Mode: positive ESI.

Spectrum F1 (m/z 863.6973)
863.6973 100 C49H97N2NaO6P+ precursor
804.6228 21 C46H88NNaO6P+ (loss of C3H9N)
680.6309 9
680.5660 1
184.0722 1
326.3779 1
804.5494 1
Call: C49H97N2NaO6P+; most likely C49H97N2O6P as [M+Na]+. No structure assigned. Likely class: Sphingolipids. It comes off at 8.2 min.

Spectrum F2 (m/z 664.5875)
629.5508 100 C41H73O4+ (loss of H2O + NH3)
339.2898 84 C21H39O3+
365.3057 67 C23H41O3+
647.5620 28 C41H75O5+ (loss of NH3)
664.5881 26 C41H78NO5+ precursor
291.2685 5 C20H35O+
273.2576 3
367.3208 3
265.2525 3
337.2737 2
555.5153 2
247.2419 2
135.1169 1
121.1014 1
573.5247 1
Call: Fragments are those of a diacylglycerol. Mass fits DG 18:1_20:2, C41H74O5, as [M+NH4]+. It comes off at 8.2 min.

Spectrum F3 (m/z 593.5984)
593.5979 100 C38H77N2O2+ precursor
310.3107 73 C20H40NO+
309.3269 57 C20H41N2+
327.3379 52 C20H43N2O+
338.3418 8 C22H44NO+
282.2792 7 C18H36NO+
575.5880 5 C38H75N2O+ (loss of H2O)
355.3691 3 C22H47N2O+
337.3584 3
299.3057 3
591.6885 3
281.2950 2
Call: Composition C38H77N2O2+; not identified further. Likely class: Fatty Acyls. It comes off at 8.2 min.

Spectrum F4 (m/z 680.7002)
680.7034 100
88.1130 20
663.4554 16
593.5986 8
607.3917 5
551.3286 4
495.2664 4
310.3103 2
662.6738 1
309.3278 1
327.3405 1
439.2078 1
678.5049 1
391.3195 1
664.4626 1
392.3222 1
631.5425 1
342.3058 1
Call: No annotation. It comes off at 8.3 min.

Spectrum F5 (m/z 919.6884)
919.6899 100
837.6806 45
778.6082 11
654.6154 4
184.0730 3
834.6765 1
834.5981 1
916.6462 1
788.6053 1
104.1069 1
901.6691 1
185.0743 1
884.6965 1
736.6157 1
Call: Unassigned. It comes off at 8.3 min.

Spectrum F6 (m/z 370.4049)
370.4045 100 C24H52NO+ precursor
282.3148 26 C19H40N+ (loss of C5H12O)
300.3261 18 C19H42NO+ (loss of C5H10)
283.3227 5
284.3304 2 C19H42N+ (loss of C5H10O)
58.0676 1
268.3008 1 C18H38N+
326.3794 1
Call: Composition C24H52NO+; not identified further. Likely class: Organonitrogen compounds. It comes off at 8.4 min.

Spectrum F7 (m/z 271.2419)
271.2410 100 C20H31+ precursor
173.1322 19 C13H17+ (loss of C7H14)
131.0858 15 C10H11+
159.1155 15
145.1013 13 C11H13+
187.1485 9 C14H19+ (loss of C6H12)
187.9797 6
91.0530 5
157.0982 5
79.0592 4
133.1002 4 C10H13+
127.9565 4
210.9916 4
175.1470 4 C13H19+ (loss of C7H12)
119.0909 4
117.0698 3 C9H9+
169.9635 3
129.0717 3
121.1025 3
189.1622 3
243.2094 3 C18H27+ (loss of C2H4)
135.1170 3 C10H15+
235.2044 2
229.1957 2 C17H25+ (loss of C3H6)
107.0862 2 C8H11+
95.0845 2 C7H11+
149.1328 2 C11H17+
215.1773 2
Call: Composition C20H31+; not identified further. Another ion of the same compound would help confirm this. It comes off at 8.4 min.

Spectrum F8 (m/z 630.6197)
630.6169 100 C42H80NO2+ precursor
264.2677 90 C18H34N+
612.6072 41 C42H78NO+ (loss of H2O)
282.2787 34 C18H36NO+
252.2681 21 C17H34N+
600.6068 12 C41H78NO+ (loss of CH2O)
628.5873 4
366.3720 2
236.2367 1
247.2413 1
349.3461 1
265.2511 1
211.2052 1
Call: Composition C42H80NO2+; not identified further. Likely class: Sphingolipids. It comes off at 8.5 min.

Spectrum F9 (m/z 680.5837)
680.5806 100 C41H78NO6+ precursor
381.2982 80 C23H41O4+
603.5316 21 C39H71O4+ (loss of C2H7NO2)
409.3293 19 C25H45O4+
575.5018 15 C37H67O4+
663.4506 10
607.3893 4
339.2883 4 C21H39O3+
265.2516 3 C18H33O+
662.6731 3
367.3196 3
663.5563 3
88.1120 2
495.2645 2
551.3274 2
355.2814 2
645.5630 2
631.5641 2
678.3815 1
593.5938 1
135.1158 1
247.2424 1
407.3117 1
121.1009 1
237.2197 1
547.4736 1
Call: C41H78NO6+; most likely C41H74O6 as [M+NH4]+. No structure assigned. Likely class: Glycerolipids. It comes off at 8.5 min.

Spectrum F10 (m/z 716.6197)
716.6166 100 C45H82NO5+ precursor
339.2889 78 C21H39O3+
699.5911 73 C45H79O5+ (loss of NH3)
681.5798 45 C45H77O4+ (loss of H2O + NH3)
417.3356 31 C27H45O3+
343.2991 15 C24H39O+
325.2889 8 C24H37+
365.3049 4 C23H41O3+
245.2250 4 C18H29+
259.2408 3 C19H31+
391.3204 3 C25H43O3+
265.2516 2
607.5460 2
121.1010 2
247.2405 1
575.5033 1
135.1166 1
145.1011 1
133.1004 1
131.0847 1
231.2109 1
243.2099 1
317.2818 1
213.1639 1
299.2718 1
119.0854 1
171.1158 1
337.2765 1
Call: DG 18:1_24:4, C45H78O5, [M+NH4]+; diacylglycerol by its class-specific fragments. It comes off at 8.5 min.

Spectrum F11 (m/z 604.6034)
604.6034 100 C40H78NO2+ precursor
236.2377 47 C16H30N+
264.2687 14 C18H34N+
586.5929 11 C40H76NO+ (loss of H2O)
254.2481 8 C16H32NO+
224.2372 5 C15H30N+
574.5936 3 C39H76NO+ (loss of CH2O)
282.2793 2 C18H36NO+
368.3886 2
252.2682 1
602.6657 1
250.2526 1
Call: Composition C40H78NO2+; not identified further. Likely class: Sphingolipids. It comes off at 8.5 min.

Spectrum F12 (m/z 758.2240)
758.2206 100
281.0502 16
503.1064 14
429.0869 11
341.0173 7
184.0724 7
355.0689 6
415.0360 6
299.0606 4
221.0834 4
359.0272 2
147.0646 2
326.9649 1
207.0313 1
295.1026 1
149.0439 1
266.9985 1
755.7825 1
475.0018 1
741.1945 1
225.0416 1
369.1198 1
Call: Not annotated. It comes off at 8.6 min.

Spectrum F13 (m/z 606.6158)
606.6177 100 C40H80NO2+ precursor
588.6060 14 C40H78NO+ (loss of H2O)
266.2837 9 C18H36N+
340.3546 5
284.2946 2 C18H38NO+
266.2533 1
323.3317 1 C22H43O+
588.5660 1
95.0880 1
368.3849 1
268.2704 1
265.2535 1 C18H33O+
529.8954 1
267.2667 1
135.1205 1
Call: Composition C40H80NO2+; not identified further. Likely class: Sphingolipids. It comes off at 8.6 min.
Structure candidates for C40H79NO2 [M+H]+, most likely first: N-[(E,2S,3R)-3-hydroxyoctadec-4-en-2-yl]docosanamide, CCCCCCCCCCCCCC=CC(O)C(C)NC(=O)CCCCCCCCCCCCCCCCCCCCC, p=0.43; CCCCCCCCCCCCCC=CC(O)CCNC(=O)CCCCCCCCCCCCCCCCCCCCC (in silico), p=0.03; CCCCCCCCCCCCCC=CCC(CO)NC(=O)CCCCCCCCCCCCCCCCCCCCC (in silico), p=0.03; not listed, p=0.51

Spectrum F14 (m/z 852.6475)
711.6274 100 C47H83O4+
793.6276 36
669.6361 13 C42H85O5+
425.3983 8 C27H53O3+
184.0730 6 C5H15NO4P+
696.6176 4
792.6169 3
792.5376 2
669.5081 2
834.7235 2
566.4101 2
Call: Composition C49H91NO8P+; not identified further. Likely class: Glycerophospholipids. It comes off at 8.6 min.

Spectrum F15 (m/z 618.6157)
618.6177 100 C41H80NO2+ precursor
264.2685 31 C18H34N+
278.2839 12 C19H36N+
522.5935 11 C36H76N+ (loss of C5H4O2)
600.6070 7 C41H78NO+ (loss of H2O)
250.2531 4 C17H32N+
282.2779 4 C18H36NO+
252.2674 3 C17H34N+
296.2958 2 C19H38NO+
588.6061 2 C40H78NO+ (loss of CH2O)
266.2843 1
340.3554 1
340.3937 1
236.2404 1
Call: ceramide; Cer 41:1;O2; C41H81NO3; [M+H-H2O]+. It comes off at 8.6 min.

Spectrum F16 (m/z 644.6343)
644.6340 100 C43H82NO2+ precursor
278.2841 32 C19H36N+
626.6229 7 C43H80NO+ (loss of H2O)
264.2679 5 C18H34N+
296.2946 5 C19H38NO+
266.2840 3 C18H36N+
614.6241 2 C42H80NO+ (loss of CH2O)
282.2798 1
Call: Composition C43H82NO2+; not identified further. Likely class: Sphingolipids. It comes off at 8.6 min.

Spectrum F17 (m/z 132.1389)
86.0968 100 C5H12N+ (loss of C2H6O)
132.1380 91 C7H18NO+ precursor
58.0680 14
90.0930 12
115.0873 8
114.1292 6
72.0821 5
100.1125 5 C6H14N+ (loss of CH4O)
115.1345 4
62.9374 3
74.0600 1
55.0306 1
Call: C7H18NO+; most likely C7H17NO as [M+H]+. No structure assigned. Likely class: Organonitrogen compounds. It comes off at 8.7 min.

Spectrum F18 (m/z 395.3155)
395.3154 100 C24H43O4+ precursor
109.1007 5 C8H13+
265.2590 4
97.1012 4 C7H13+
81.0726 3
69.0691 3 C5H9+
135.1171 3 C10H15+
97.0651 3 C6H9O+
95.0853 2 C7H11+
55.0638 2
79.0578 2
111.1186 2
57.0722 2
57.0374 2
121.1016 2 C9H13+
153.1279 1 C10H17O+
289.2519 1 C20H33O+
93.0699 1 C7H9+
83.0858 1 C6H11+
175.1453 1
163.1539 1
125.1329 1 C9H17+
123.1125 1
71.0867 1
137.0938 1
57.0783 1
Call: Composition C24H43O4+; not identified further. It comes off at 8.7 min.

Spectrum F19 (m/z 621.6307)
621.6298 100 C40H81N2O2+ precursor
310.3093 12 C20H40NO+
338.3412 12 C22H44NO+
327.3363 7 C20H43N2O+
355.3675 5 C22H47N2O+
309.3265 5 C20H41N2+
337.3588 4 C22H45N2+
366.3753 4
619.6521 2
282.2769 2 C18H36NO+
603.6175 2 C40H79N2O+ (loss of H2O)
252.2617 2
281.2939 2 C18H37N2+
383.4007 1 C24H51N2O+
254.2809 1
253.1390 1
339.2892 1
365.3882 1 C24H49N2+
534.5655 1
603.5370 1
299.3073 1
251.2565 1
603.5821 1
255.2889 1
354.3716 1 C23H48NO+
Call: C40H81N2O2+; most likely C40H80N2O2 as [M+H]+. No structure assigned. It comes off at 8.7 min.
Structure candidates for C40H80N2O2 [M+H]+, most likely first: CCCCCCCCCCCCCCCCCCCC(=O)NCCNC(=O)CCCCCCCCCCCCCCCCC (in silico), p=0.21; not listed, p=0.79

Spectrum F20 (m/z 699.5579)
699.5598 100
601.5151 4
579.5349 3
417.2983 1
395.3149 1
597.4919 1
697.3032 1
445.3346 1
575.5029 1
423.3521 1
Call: Unknown. It comes off at 8.7 min.

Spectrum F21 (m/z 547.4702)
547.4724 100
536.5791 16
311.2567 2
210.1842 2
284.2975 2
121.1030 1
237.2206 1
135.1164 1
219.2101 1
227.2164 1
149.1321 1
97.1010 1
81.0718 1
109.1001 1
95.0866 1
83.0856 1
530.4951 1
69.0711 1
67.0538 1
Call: Unassigned. It comes off at 8.8 min.

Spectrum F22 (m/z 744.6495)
744.6453 100 C47H86NO5+ precursor
603.5331 76 C39H71O4+
709.6110 63 C47H81O4+ (loss of H2O + NH3)
727.6196 59 C47H83O5+ (loss of NH3)
339.2878 21 C21H39O3+
445.3651 17 C29H49O3+
367.3192 10 C23H43O3+
727.5660 9
197.0795 9 C10H13O4+
184.0714 8
371.3291 8 C26H43O+
629.5544 6
354.4070 6 C24H52N+
421.3756 5
353.3196 5 C26H41+
742.1376 5
421.3253 4
419.3551 3
417.3358 3 C27H45O3+
445.3310 3 C28H45O4+
685.4755 3
393.3340 3
343.3047 3
742.1965 3
135.1154 3
265.2559 3
627.5389 2
259.2455 2
Call: Level 3: DG 44:5 | C47H82O5 | [M+NH4]+. It comes off at 8.9 min.

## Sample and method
Organism or sample type: Homo sapiens
Medium: delipidated serum DMEM
Method: QTOF positive mode
Strain: Huh7 Lok cell line
Time: 24 h
Genotype: empty vector
Dose: 200 uM
Material: cells
Treatment: oleic acid
Data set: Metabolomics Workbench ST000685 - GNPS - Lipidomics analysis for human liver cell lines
